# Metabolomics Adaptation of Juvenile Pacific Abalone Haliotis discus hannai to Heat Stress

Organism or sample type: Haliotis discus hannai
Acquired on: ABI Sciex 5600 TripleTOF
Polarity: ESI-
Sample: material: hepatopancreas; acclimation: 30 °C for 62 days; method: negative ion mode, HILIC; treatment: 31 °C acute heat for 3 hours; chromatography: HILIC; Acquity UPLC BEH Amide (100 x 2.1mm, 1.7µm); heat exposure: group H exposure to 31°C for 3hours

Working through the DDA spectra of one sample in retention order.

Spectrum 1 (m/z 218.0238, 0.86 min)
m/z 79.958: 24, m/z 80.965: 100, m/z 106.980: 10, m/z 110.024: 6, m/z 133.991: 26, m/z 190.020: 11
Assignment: Best ion formula, uncertain: C6H8N3O4S-. Confidence 0.75.
Assigned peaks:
80.965: HO3S-
106.980: C2H3O3S-

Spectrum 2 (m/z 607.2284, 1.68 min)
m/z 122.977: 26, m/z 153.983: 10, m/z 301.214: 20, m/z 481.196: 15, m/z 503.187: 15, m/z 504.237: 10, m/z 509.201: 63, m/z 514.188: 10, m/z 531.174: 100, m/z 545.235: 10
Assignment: Best formula C33H37FN2O6S as [M-H]-; not identified further.
Assigned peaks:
122.977: C2H3O4S-
153.983: C2H4NO5S-
514.188: C31H29FNO3S-

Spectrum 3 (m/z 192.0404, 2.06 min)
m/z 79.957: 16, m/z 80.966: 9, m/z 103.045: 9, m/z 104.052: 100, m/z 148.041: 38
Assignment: Formula C8H7N3O3 ([M-H]-), rings plus double bonds: 7. No structure assigned.
Assigned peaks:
104.052: C7H6N-

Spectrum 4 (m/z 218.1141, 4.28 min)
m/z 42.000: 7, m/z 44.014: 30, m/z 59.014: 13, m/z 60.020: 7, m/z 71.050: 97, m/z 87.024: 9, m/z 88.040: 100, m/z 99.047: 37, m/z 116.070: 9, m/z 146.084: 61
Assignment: Likely formula C8H17N3O4 ([M-H]-, ion C8H16N3O4-). Confidence 0.90.
Assigned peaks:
42.000: CNO-
44.014: CH2NO-
59.014: C2H3O2-
71.050: C4H7O-
88.040: C3H6NO2-
99.047: C5H7O2-
146.084: C6H12NO3-

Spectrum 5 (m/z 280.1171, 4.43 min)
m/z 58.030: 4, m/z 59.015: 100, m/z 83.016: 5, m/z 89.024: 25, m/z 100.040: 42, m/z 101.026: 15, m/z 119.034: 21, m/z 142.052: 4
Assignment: C14H18NO5- fits the precursor and fragments; [M-H]- of C14H19NO5. Structure not assigned.
Assigned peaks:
58.030: C2H4NO-
59.015: C2H3O2-
83.016: C4H3O2-
89.024: C3H5O3-
100.040: C4H6NO2-
101.026: C4H5O3-
142.052: C6H8NO3-

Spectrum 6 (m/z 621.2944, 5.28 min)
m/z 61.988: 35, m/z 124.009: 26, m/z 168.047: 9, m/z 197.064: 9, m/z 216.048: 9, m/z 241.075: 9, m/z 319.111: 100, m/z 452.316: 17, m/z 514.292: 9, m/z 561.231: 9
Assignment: The ion is best explained as C36H43F2N2O3S-.
Assigned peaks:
124.009: C2H6NO3S-
561.231: C34H35F2O3S-
